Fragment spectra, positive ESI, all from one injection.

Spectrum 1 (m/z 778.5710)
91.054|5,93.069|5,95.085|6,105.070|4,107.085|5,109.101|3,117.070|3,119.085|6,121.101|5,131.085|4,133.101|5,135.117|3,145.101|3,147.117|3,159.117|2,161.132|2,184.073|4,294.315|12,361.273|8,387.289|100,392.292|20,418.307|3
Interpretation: Composition C45H81NO7P+; not identified further. Estimated probability 1.00. Eluted at 21.8 min.
Peak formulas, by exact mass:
  91.054: C7H7+
  93.069: C7H9+
  95.085: C7H11+
  105.070: C8H9+
  107.085: C8H11+
  119.085: C9H11+
  121.101: C9H13+
  131.085: C10H11+
  133.101: C10H13+
  294.315: C20H40N+
  361.273: C23H37O3+
  387.289: C25H39O3+
  392.292: C20H43NO4P+

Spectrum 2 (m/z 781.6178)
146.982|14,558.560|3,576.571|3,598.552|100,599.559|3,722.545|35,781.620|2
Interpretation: C43H87N2NaO6P+; most likely C43H87N2O6P as [M+Na]+. No structure assigned. Class: Sphingolipids. Estimated probability 0.95. Eluted at 22.0 min.
Peak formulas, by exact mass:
  146.982: C2H5NaO4P+
  722.545: C40H78NNaO6P+ loss of C3H9N
  781.620: C43H87N2NaO6P+ (precursor)

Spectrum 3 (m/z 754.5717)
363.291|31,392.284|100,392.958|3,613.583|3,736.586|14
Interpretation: Composition C43H81NO7P+; not identified further. Class: Glycerophospholipids. Estimated probability 0.99. Eluted at 22.3 min.
Peak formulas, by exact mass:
  363.291: C26H37N+•

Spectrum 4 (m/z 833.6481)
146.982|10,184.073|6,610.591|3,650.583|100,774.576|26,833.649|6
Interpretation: C47H91N2NaO6P+; most likely C47H91N2O6P as [M+Na]+. No structure assigned. Class: Sphingolipids. Estimated probability 0.98. Eluted at 22.4 min.
Peak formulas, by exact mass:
  146.982: C2H5NaO4P+
  774.576: C44H82NNaO6P+ loss of C3H9N
  833.649: C47H91N2NaO6P+ (precursor)

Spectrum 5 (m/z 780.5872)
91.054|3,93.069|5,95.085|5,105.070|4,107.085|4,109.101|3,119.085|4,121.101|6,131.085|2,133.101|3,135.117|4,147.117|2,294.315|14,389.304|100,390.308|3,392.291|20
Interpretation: Composition C45H83NO7P+; not identified further. Class: Glycerophospholipids. Estimated probability 1.00. Eluted at 22.6 min.
Peak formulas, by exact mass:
  93.069: C7H9+
  95.085: C7H11+
  107.085: C8H11+
  121.101: C9H13+
  294.315: C20H40N+
  389.304: C25H41O3+
  392.291: C20H43NO4P+

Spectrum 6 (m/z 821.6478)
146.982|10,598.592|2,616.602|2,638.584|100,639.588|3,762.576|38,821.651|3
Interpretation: C46H91N2NaO6P+; most likely C46H91N2O6P as [M+Na]+. No structure assigned. Class: Sphingolipids. Estimated probability 0.99. Eluted at 22.8 min.
Peak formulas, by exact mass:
  146.982: C2H5NaO4P+
  762.576: C43H82NNaO6P+ loss of C3H9N
  821.651: C46H91N2NaO6P+ (precursor)

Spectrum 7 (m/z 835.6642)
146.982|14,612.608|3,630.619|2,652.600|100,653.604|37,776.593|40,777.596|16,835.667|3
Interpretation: C47H93N2NaO6P+; most likely C47H93N2O6P as [M+Na]+. No structure assigned. Class: Sphingolipids. Estimated probability 0.94. Eluted at 23.0 min.
Peak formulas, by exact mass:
  146.982: C2H5NaO4P+
  776.593: C44H84NNaO6P+ loss of C3H9N
  835.667: C47H93N2NaO6P+ (precursor)

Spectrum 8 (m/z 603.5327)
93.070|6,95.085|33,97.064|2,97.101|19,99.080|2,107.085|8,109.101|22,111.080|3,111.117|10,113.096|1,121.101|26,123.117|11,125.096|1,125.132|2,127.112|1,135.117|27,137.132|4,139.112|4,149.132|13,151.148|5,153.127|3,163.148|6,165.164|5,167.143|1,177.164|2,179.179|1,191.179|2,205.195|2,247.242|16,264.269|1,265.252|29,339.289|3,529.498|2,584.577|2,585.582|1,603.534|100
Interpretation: C39H71O4+; most likely C39H72O5 as [M+H-H2O]+. No structure assigned. Class: Glycerolipids. Estimated probability 0.96. Eluted at 23.3 min.
Peak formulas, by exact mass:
  93.070: C7H9+
  95.085: C7H11+
  97.064: C6H9O+
  97.101: C7H13+
  99.080: C6H11O+
  107.085: C8H11+
  109.101: C8H13+
  111.080: C7H11O+
  111.117: C8H15+
  121.101: C9H13+
  123.117: C9H15+
  125.096: C8H13O+
  125.132: C9H17+
  135.117: C10H15+
  137.132: C10H17+
  139.112: C9H15O+
  149.132: C11H17+
  151.148: C11H19+
  153.127: C10H17O+
  163.148: C12H19+
  165.164: C12H21+
  177.164: C13H21+
  179.179: C13H23+
  191.179: C14H23+
  205.195: C15H25+
  247.242: C18H31+
  265.252: C18H33O+
  339.289: C21H39O3+
  529.498: C36H65O2+ loss of C3H6O2
  603.534: C39H71O4+ (precursor)

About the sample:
Organism: Homo sapiens
Instrument: LTQ Velos ETD
This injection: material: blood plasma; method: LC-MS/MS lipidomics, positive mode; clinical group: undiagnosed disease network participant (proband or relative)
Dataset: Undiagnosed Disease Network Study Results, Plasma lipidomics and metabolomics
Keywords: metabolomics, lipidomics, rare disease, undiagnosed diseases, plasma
